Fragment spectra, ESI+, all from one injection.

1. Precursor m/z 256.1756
strong (>30%): 89.0603 [C4H9O2+] 133.0861 [C6H13O3+] 239.1488 [C10H23O6+]
medium (5-30%): 90.0636 134.0912 151.0986 177.1148 195.1258 216.0543 239.1272 240.1521
weak (<5%): 111.0808 [C7H11O+]
What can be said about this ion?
Composition C10H26NO6+; not identified further. This ion alone may not settle the call. (p = 0.98). Retention 64 s.

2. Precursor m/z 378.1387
strong (>30%): 140.0468 [C7H8O3+•] 155.0703 [C8H11O3+] 181.0886 [C13H11N+•] 199.0600 [C9H11O5+]
medium (5-30%): 85.0298 95.0496 [C6H7O+] 123.0443 [C7H7O2+] 136.0737 137.0616 156.0761 180.0877 [C6H14NO5+] 181.0500 [C9H9O4+] 182.0898 188.0711 [C11H10NO2+] 199.0996 [C13H13NO+•] 200.0635
weak (<5%): 121.0666 141.0519 145.0512
What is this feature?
Composition C15H24NO10+; not identified further. Likely class: Tannins. (p = 1.00). Retention 66 s.

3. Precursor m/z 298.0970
strong (>30%): 136.0619 [C5H6N5+ protonated adenine]
medium (5-30%): 114.0917 [C6H12NO+] 137.0663 177.0887 298.0964 [precursor]
Which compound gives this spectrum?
C11H15N5O3S, seen as [M+H]+; assigned to 5'-methylthioadenosine, CSCC1OC(n2cnc3c(N)ncnc32)C(O)C1O. Likely class: 5'-deoxyribonucleosides. (p = 0.92). Retention 68 s.
Structure candidates for C11H15N5O3S [M+H]+, most likely first: 92% 5'-methylthioadenosine, CSCC1OC(n2cnc3c(N)ncnc32)C(O)C1O | 8% something else

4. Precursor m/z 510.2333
strong (>30%): 167.0703 [C9H11O3+] 237.0909 [C16H13O2+] 277.1221 [C19H17O2+] 295.1325 313.1433 [C19H21O4+]
medium (5-30%): 85.0290 [C4H5O2+] 86.0969 137.0616 181.0520 211.0754 [C14H11O2+] 225.0910 [C15H13O2+] 231.1210 235.0759 [C16H11O2+] 238.0986 249.0905 [C17H13O2+] 249.1272 [C18H17O+] 251.1062 [C17H15O2+] 253.0899 [C19H11N+•] 253.1259 259.1114 [C19H15O+] 260.1158 265.0895 267.1590 [C15H23O4+] 278.1257 296.1355 297.1173 [C11H21O9+] 314.1463
weak (<5%): 223.0780 236.0821 254.0944 262.1028 315.1277 [C11H23O10+]
What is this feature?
C25H36NO10+; most likely C25H32O10 as [M+NH4]+. No structure assigned. (p = 0.97). Retention 134 s.

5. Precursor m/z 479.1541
strong (>30%): 181.0496 [C9H9O4+]
medium (5-30%): 137.0598 [C8H9O2+] 182.0529
Which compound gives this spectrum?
Composition C23H27O11+; not identified further. (p = 1.00). Retention 152 s.
Structure candidates, most likely first: 6% COc1cc(C(=O)OCC2OC(Oc3ccc(C(C)=O)cc3)C(O)C(O)C2O)cc(OC)c1O as [M+H]+ (in silico) | 5% COc1cc(CO)ccc1OC1OC(COC(=O)c2cc(OC)c(O)c(OC)c2)C(O)C(O)C1O as [M+H-H2O]+ | 89% something else

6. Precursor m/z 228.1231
strong (>30%): 105.0339 [C7H5O+] 149.0598 [C9H9O2+]
medium (5-30%): 81.0705 [C6H9+] 93.0704 [C7H9+] 95.0496 [C6H7O+] 95.0861 [C7H11+] 99.0445 [C5H7O2+] 105.0702 [C8H9+] 107.0859 [C8H11+] 109.0653 [C7H9O+] 109.1016 [C8H13+] 111.0808 [C7H11O+] 119.0858 [C9H11+] 121.1014 123.0809 123.1170 [C9H15+] 125.0964 133.1013 [C10H13+] 150.0631 151.1118 [C10H15O+] 153.0910 [C9H13O2+] 175.1142 193.1221 209.1534 211.1326
weak (<5%): 83.0497 [C5H7O+] 83.0863 [C6H11+] 85.0653 [C5H9O+] 97.0653 [C6H9O+] 137.0964 [C9H13O+] 147.1168
What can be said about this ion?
Composition C11H18NO4+; not identified further. Likely class: Benzene and substituted derivatives. (p = 1.00). Retention 181 s.

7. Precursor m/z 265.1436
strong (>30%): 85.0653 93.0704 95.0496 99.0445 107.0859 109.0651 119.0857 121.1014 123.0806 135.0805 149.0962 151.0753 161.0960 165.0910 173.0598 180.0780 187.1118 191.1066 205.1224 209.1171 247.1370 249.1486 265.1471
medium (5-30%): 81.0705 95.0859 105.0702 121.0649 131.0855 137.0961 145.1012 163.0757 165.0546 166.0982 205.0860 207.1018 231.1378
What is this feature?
Not annotated. Retention 192 s.

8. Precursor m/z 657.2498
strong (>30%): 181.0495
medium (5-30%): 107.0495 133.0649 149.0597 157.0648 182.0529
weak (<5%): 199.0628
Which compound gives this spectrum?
Not annotated. Retention 204 s.

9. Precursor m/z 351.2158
strong (>30%): 99.0445 [C5H7O2+] 183.1017 [C10H15O3+] 333.2053 [C20H29O4+] 351.2149 [precursor]
medium (5-30%): 81.0705 [C6H9+] 93.0703 [C7H9+] 95.0495 [C6H7O+] 95.0860 [C7H11+] 101.0601 [C5H9O2+] 107.0871 109.0651 [C7H9O+] 109.1015 [C8H13+] 111.0808 [C7H11O+] 119.0859 [C9H11+] 121.1013 123.0806 125.0599 [C7H9O2+] 125.0962 127.0755 [C7H11O2+] 133.1012 [C10H13+] 135.0805 137.0963 [C9H13O+] 139.0755 [C8H11O2+] 145.1014 [C11H13+] 147.1169 [C11H15+] 149.0962 [C10H13O+] 151.1118 [C10H15O+] 153.0910 [C9H13O2+] 165.0910 [C10H13O2+] 167.1067 [C10H15O2+] 189.1275 [C13H17O+] 195.1017 [C11H15O3+] 209.1172 [C12H17O3+] 265.0861 293.1742 [C17H25O4+] 315.1956 [C20H27O3+]
Best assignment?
Composition C20H31O5+; not identified further. (p = 1.00). Retention 220 s.

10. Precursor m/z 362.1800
strong (>30%): 155.0702 [C8H11O3+] 167.0703 [C9H11O3+] 173.0808 [C8H13O4+] 345.1543 [C16H25O8+]
medium (5-30%): 111.0443 [C6H7O2+] 217.1070 [C10H17O5+] 346.1577
weak (<5%): 83.0497 [C5H7O+] 156.0737 168.0736 174.0844
What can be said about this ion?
C16H28NO8+; most likely C16H24O8 as [M+NH4]+. No structure assigned. (p = 0.99). Retention 228 s.
Structure candidates for C16H24O8 [M+NH4]+, most likely first: 20% 1,4,11,14-tetraoxacycloicosane-5,10,15,20-tetrone, O=C1CCCCC(=O)OCCOC(=O)CCCCC(=O)OCCO1 | 5% CC1CC(=O)OC(C)CC(=O)OC(C)CC(=O)OC(C)CC(=O)O1 | 75% something else

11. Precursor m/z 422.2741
strong (>30%): 97.1017 [C7H13+] 107.0859 [C8H11+] 125.0963 189.1121 [C9H17O4+] 217.1435 [C11H21O4+] 227.1314 [C15H17NO+•] 245.1381 [C12H21O5+] 387.2379 [C20H35O7+]
medium (5-30%): 79.0557 81.0705 [C6H9+] 83.0506 83.0862 [C6H11+] 93.0704 [C7H9+] 95.0496 [C6H7O+] 95.0860 [C7H11+] 97.0663 99.0445 [C5H7O2+] 105.0715 109.0653 [C7H9O+] 109.1015 [C8H13+] 111.0808 [C7H11O+] 119.0858 [C9H11+] 121.1015 123.0806 126.1012 133.1017 [C10H13+] 135.0805 137.0978 143.1068 [C8H15O2+] 149.0981 153.0910 [C9H13O2+] 171.1039 [C12H13N+•] 228.1315 246.1459 369.2278 [C20H33O6+] 388.2416
Best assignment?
Composition C20H40NO8+; not identified further. Likely class: Fatty Acyls. (p = 1.00). Retention 235 s.

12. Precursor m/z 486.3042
strong (>30%): 81.0704 [C6H9+] 83.0497 [C5H7O+] 85.0653 [C5H9O+] 93.0704 [C7H9+] 95.0496 [C6H7O+] 95.0860 [C7H11+] 97.0652 [C6H9O+] 99.0445 [C5H7O2+] 107.0859 [C8H11+] 109.0664 109.1015 [C8H13+] 111.0808 [C7H11O+] 119.0857 [C9H11+] 121.1029 123.0806 125.0600 [C7H9O2+] 125.0963 127.0755 [C7H11O2+] 133.1031 137.0962 [C9H13O+] 149.0961 [C10H13O+] 153.0932 155.1067 [C9H15O2+] 165.0911 [C10H13O2+] 167.1068 [C10H15O2+] 183.1017 [C10H15O3+] 209.1171 [C12H17O3+] 227.1315 [C15H17NO+•] 261.0420 433.2574 [C25H37O6+]
medium (5-30%): 135.0805 147.1171 [C11H15+] 151.1118 [C10H15O+] 159.1192 161.0961 [C11H13O+] 163.1116 [C11H15O+]
Which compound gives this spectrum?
Composition C25H44NO8+; not identified further. (p = 0.96). Retention 237 s.

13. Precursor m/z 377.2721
strong (>30%): 81.0705 [C6H9+] 85.0654 [C5H9O+] 93.0704 [C7H9+] 95.0497 [C6H7O+] 95.0861 [C7H11+] 99.0446 [C5H7O2+] 99.0809 [C6H11O+] 105.0704 [C8H9+] 107.0860 [C8H11+] 109.0651 [C7H9O+] 109.1016 [C8H13+] 111.0820 119.0858 [C9H11+] 121.1014 123.0807 125.0963 127.0756 [C7H11O2+] 127.1119 [C8H15O+] 133.1030 135.0806 135.1170 [C10H15+] 137.0961 [C9H13O+] 141.0911 [C8H13O2+] 145.1014 [C11H13+] 147.1168 [C11H15+] 149.0962 [C10H13O+] 151.1116 [C10H15O+] 153.0910 [C9H13O2+] 155.1067 [C9H15O2+] 163.1140 173.1349 189.1274 [C13H17O+] 209.1172
medium (5-30%): 97.0652 [C6H9O+] 159.1169 [C12H15+] 165.1275 [C11H17O+]
Which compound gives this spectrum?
Precursor ion composition C20H41O4S+; no structure assigned. Retention 246 s.

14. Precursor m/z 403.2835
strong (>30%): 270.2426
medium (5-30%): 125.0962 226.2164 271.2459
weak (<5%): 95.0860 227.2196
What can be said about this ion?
No confident match or formula. Retention 248 s.

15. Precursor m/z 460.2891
strong (>30%): 99.0445 [C5H7O2+] 107.0859 [C8H11+] 125.0963 163.1117 [C11H15O+] 217.1433 [C11H21O4+] 226.2167 [C14H28NO+] 227.1276 [C12H19O4+] 283.1536 [C15H23O5+] 425.2530 [C23H37O7+]
medium (5-30%): 81.0705 [C6H9+] 83.0498 [C5H7O+] 85.0662 93.0704 [C7H9+] 95.0496 [C6H7O+] 95.0860 [C7H11+] 97.0653 [C6H9O+] 97.1017 [C7H13+] 109.0652 [C7H9O+] 109.1015 [C8H13+] 119.0858 [C9H11+] 121.1029 123.0805 133.1013 [C10H13+] 135.0806 135.1170 [C10H15+] 137.0961 [C9H13O+] 143.1068 [C8H15O2+] 145.1012 [C11H13+] 147.1170 [C11H15+] 149.0962 [C10H13O+] 151.1118 [C10H15O+] 155.1088 218.1503 253.1476 328.2477 [C18H34NO4+] 426.2571
What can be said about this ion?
Composition C23H42NO8+; not identified further. (p = 1.00). Retention 254 s.

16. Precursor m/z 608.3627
strong (>30%): 95.0861 [C7H11+] 97.1017 [C7H13+] 123.0807 125.0963 151.0754 [C9H11O2+] 189.1121 [C9H17O4+] 227.1276 [C12H19O4+] 245.1380 [C12H21O5+]
medium (5-30%): 79.0550 [C6H7+] 81.0705 [C6H9+] 83.0506 83.0861 [C6H11+] 93.0704 [C7H9+] 95.0496 [C6H7O+] 97.0653 [C6H9O+] 99.0446 [C5H7O2+] 107.0859 [C8H11+] 109.0663 109.1016 [C8H13+] 111.0808 [C7H11O+] 133.1013 [C10H13+] 135.0807 139.0753 [C8H11O2+] 141.0929 143.1087 153.0932 171.1039 [C12H13N+•] 173.0833 [C11H11NO+•] 228.1350 369.2264 [C20H33O6+] 385.2208 387.2388 [C20H35O7+] 403.2345 [C20H35O8+] 415.2411 416.2366 555.3170 [C29H47O10+]
What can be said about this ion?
Composition C29H54NO12+; not identified further. (p = 0.96). Retention 260 s.

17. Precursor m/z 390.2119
strong (>30%): 149.0233 [C8H5O3+] 155.0702 [C8H11O3+] 173.0808 [C8H13O4+] 373.1855 [C18H29O8+]
medium (5-30%): 101.0601 [C5H9O2+] 111.0443 [C6H7O2+] 129.0547 [C6H9O3+] 174.0842 227.1275 [C12H19O4+] 245.1377 [C12H21O5+] 374.1888
weak (<5%): 83.0497 [C5H7O+] 147.0651 [C6H11O4+] 156.0736 183.1015 [C10H15O3+]
Which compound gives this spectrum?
C18H32NO8+; most likely C18H28O8 as [M+NH4]+. No structure assigned. (p = 0.95). Retention 261 s.

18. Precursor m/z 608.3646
strong (>30%): 97.1016 [C7H13+] 107.0859 [C8H11+] 123.0806 125.0962 189.1122 [C9H17O4+] 227.1274 [C12H19O4+] 245.1423 [C15H19NO2+•]
medium (5-30%): 79.0556 81.0706 [C6H9+] 83.0861 [C6H11+] 93.0703 [C7H9+] 95.0497 [C6H7O+] 95.0870 97.0653 [C6H9O+] 99.0445 [C5H7O2+] 105.0701 [C8H9+] 109.0655 [C7H9O+] 109.1014 [C8H13+] 111.0809 [C7H11O+] 119.0857 [C9H11+] 121.1014 135.0821 143.1068 [C8H15O2+] 145.1016 [C11H13+] 149.0963 [C10H13O+] 151.0754 [C9H11O2+] 151.1140 153.0931 169.0860 [C9H13O3+] 171.1039 [C12H13N+•] 209.0784 228.1347 369.2266 [C20H33O6+] 387.2383 [C20H35O7+] 421.1813 499.2930
What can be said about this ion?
Composition C29H54NO12+; not identified further. (p = 0.96). Retention 280 s.

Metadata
Listed for the study as a whole: Homo sapiens, environmental samples
Acquired on: Orbitrap (Q-Exactive)
Study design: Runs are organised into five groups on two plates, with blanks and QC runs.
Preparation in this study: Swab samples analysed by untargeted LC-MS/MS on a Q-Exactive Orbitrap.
Sample: material: swab
Accession: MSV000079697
